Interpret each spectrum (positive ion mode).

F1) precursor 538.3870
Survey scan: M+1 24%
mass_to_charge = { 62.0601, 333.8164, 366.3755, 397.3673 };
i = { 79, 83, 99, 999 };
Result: Composition C27H57NO7P+; not identified further. Estimated probability 0.98. Retention 6.5 min. Collision energy 30.
Peak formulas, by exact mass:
- 62.0601 C2H8NO+
- 397.3673 C25H49O3+

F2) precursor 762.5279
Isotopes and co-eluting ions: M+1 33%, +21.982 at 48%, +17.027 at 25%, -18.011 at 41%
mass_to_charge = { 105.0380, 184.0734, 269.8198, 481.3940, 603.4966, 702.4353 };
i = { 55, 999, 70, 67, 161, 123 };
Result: Composition C40H77NO10P+; not identified further. Estimated probability 0.90. Retention 5.5 min. Collision energy 30.
Peak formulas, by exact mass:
- 184.0734 C5H15NO4P+
- 603.4966 C38H67O5+

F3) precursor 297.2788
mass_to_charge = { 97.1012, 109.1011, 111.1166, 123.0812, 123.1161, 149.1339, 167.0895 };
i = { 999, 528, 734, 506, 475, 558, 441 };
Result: Composition C19H37O2+; not identified further. Estimated probability 0.97. Retention 4.9 min. Collision energy 30.
Peak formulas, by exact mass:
- 97.1012 C7H13+
- 109.1011 C8H13+
- 111.1166 C8H15+
- 123.0812 C8H11O+
- 123.1161 C9H15+

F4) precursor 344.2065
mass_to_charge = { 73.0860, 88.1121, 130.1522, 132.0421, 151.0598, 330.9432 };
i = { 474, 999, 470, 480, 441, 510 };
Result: Composition C17H30NO6+; not identified further. This ion alone may not settle the call. Estimated probability 0.91. Retention 7.1 min. Collision energy 30.
Peak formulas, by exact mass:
- 88.1121 C5H14N+
- 151.0598 C5H11O5+

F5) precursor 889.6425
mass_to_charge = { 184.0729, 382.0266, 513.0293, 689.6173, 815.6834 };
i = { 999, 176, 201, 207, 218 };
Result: Unassigned. Retention 6.9 min. Collision energy 30.

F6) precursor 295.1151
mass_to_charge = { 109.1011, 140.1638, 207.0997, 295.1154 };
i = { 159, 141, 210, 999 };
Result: Composition C13H20NaO6+; not identified further. This ion alone may not settle the call. Estimated probability 0.91. Retention 6.3 min. Collision energy 30.
Peak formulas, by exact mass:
- 109.1011 C8H13+
- 207.0997 C10H16NaO3+
- 295.1154 C13H20NaO6+ (precursor)

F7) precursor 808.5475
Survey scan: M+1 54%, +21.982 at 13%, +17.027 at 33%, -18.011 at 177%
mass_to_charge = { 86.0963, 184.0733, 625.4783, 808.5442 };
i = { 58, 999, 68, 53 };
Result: Composition C43H80NNaO9P+; not identified further. This ion alone may not settle the call. Estimated probability 0.91. Retention 6.9 min. Collision energy 30.
Peak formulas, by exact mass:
- 86.0963 C5H12N+
- 808.5442 C43H80NNaO9P+ (precursor)

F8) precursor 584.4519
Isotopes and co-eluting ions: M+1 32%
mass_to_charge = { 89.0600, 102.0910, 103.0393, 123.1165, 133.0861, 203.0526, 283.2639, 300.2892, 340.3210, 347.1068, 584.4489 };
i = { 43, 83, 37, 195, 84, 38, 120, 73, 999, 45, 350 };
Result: Composition C33H62NO7+; not identified further. Likely class: Fatty Acyls. Estimated probability 0.99. Retention 7.3 min. Collision energy 30.
Peak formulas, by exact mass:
- 102.0910 C5H12NO+
- 123.1165 C9H15+
- 300.2892 C18H38NO2+
- 340.3210 C21H42NO2+
- 584.4489 C33H62NO7+ (precursor)

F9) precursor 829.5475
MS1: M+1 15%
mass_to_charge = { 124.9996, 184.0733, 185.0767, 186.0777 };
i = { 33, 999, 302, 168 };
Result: No confident match or formula. Retention 6.5 min. Collision energy 30.

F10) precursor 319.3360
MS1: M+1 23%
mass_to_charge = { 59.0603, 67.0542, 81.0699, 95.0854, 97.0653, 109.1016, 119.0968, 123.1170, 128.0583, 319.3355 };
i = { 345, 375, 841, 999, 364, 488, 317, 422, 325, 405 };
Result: Composition C23H43+; not identified further. Estimated probability 0.99. Retention 6.3 min. Collision energy 30.
Peak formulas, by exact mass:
- 67.0542 C5H7+
- 81.0699 C6H9+
- 95.0854 C7H11+
- 109.1016 C8H13+
- 123.1170 C9H15+
- 319.3355 C23H43+ (precursor)

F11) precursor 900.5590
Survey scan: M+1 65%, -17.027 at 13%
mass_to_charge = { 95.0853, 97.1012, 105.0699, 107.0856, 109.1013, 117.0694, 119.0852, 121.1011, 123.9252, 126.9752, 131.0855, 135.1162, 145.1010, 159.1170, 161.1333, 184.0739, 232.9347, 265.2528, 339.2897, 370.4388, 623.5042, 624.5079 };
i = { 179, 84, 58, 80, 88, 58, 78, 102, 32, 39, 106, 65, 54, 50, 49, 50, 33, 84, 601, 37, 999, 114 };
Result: Composition C47H83NO13P+; not identified further. Likely class: Glycerophospholipids. Estimated probability 0.91. Retention 7.4 min. Collision energy 30.
Peak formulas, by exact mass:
- 95.0853 C7H11+
- 97.1012 C7H13+
- 105.0699 C8H9+
- 107.0856 C8H11+
- 109.1013 C8H13+
- 117.0694 C9H9+
- 119.0852 C9H11+
- 121.1011 C9H13+
- 131.0855 C10H11+
- 135.1162 C10H15+
- 145.1010 C11H13+
- 159.1170 C12H15+
- 184.0739 C5H15NO4P+
- 265.2528 C18H33O+
- 339.2897 C21H39O3+

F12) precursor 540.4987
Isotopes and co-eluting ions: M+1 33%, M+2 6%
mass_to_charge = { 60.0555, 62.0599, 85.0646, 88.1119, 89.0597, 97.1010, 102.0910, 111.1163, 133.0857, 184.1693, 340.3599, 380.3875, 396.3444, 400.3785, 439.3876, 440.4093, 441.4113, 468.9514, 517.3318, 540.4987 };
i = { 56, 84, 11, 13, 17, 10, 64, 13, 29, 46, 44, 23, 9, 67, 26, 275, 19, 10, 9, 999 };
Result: Best ion formula, uncertain: C33H66NO4+. Estimated probability 0.77. Retention 5.3 min. Collision energy 30.
Peak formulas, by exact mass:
- 62.0599 C2H8NO+
- 88.1119 C5H14N+
- 102.0910 C5H12NO+
- 111.1163 C8H15+
- 184.1693 C11H22NO+
- 380.3875 C25H50NO+
- 400.3785 C24H50NO3+
- 440.4093 C27H54NO3+
- 540.4987 C33H66NO4+ (precursor)

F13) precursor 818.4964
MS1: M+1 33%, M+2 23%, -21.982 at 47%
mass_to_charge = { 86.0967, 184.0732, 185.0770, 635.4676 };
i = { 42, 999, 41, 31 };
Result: No annotation. Retention 6.5 min. Collision energy 30.

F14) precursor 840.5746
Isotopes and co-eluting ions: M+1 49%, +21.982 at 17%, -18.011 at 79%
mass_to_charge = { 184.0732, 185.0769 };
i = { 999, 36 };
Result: Not annotated. Retention 5.8 min. Collision energy 30.

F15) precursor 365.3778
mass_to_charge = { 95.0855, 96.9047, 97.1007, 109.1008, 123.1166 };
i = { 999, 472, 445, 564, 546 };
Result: Best ion formula, uncertain: C25H49O+. Estimated probability 0.72. Retention 6.6 min. Collision energy 30.
Peak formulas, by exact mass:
- 95.0855 C7H11+
- 97.1007 C7H13+
- 109.1008 C8H13+
- 123.1166 C9H15+

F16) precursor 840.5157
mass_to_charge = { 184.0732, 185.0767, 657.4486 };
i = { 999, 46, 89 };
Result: Composition C46H76NNaO9P+; not identified further. This ion alone may not settle the call. Estimated probability 0.92. Retention 4.9 min. Collision energy 30.

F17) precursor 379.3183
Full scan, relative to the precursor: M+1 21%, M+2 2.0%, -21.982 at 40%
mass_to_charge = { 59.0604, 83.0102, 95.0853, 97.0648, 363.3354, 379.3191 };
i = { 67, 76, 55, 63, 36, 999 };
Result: Ion C22H44NaO3+, likely [M+Na]+ of C22H44O3; structure open. This ion alone may not settle the call. Estimated probability 0.91. Retention 4.9 min. Collision energy 30.
Peak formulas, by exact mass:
- 83.0102 C2H4NaO2+
- 95.0853 C7H11+
- 97.0648 C6H9O+
- 379.3191 C22H44NaO3+ (precursor)

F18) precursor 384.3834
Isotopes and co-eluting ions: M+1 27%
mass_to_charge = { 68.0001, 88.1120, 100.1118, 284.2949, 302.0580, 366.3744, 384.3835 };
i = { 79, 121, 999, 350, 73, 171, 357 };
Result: Ion C24H50NO2+, likely [M+H]+ of C24H49NO2; structure open. Likely class: Fatty Acyls. Estimated probability 0.88. Retention 6.9 min. Collision energy 30.
Peak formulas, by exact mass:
- 88.1120 C5H14N+
- 100.1118 C6H14N+
- 284.2949 C18H38NO+
- 384.3835 C24H50NO2+ (precursor)

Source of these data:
Instrument: Thermo Orbitrap ID-X Tribrid
Study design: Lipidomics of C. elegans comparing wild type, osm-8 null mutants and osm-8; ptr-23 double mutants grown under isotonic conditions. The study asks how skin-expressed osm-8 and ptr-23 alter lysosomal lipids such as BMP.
Method: positive mode lipidomics, C18
Run type: pooled QC
This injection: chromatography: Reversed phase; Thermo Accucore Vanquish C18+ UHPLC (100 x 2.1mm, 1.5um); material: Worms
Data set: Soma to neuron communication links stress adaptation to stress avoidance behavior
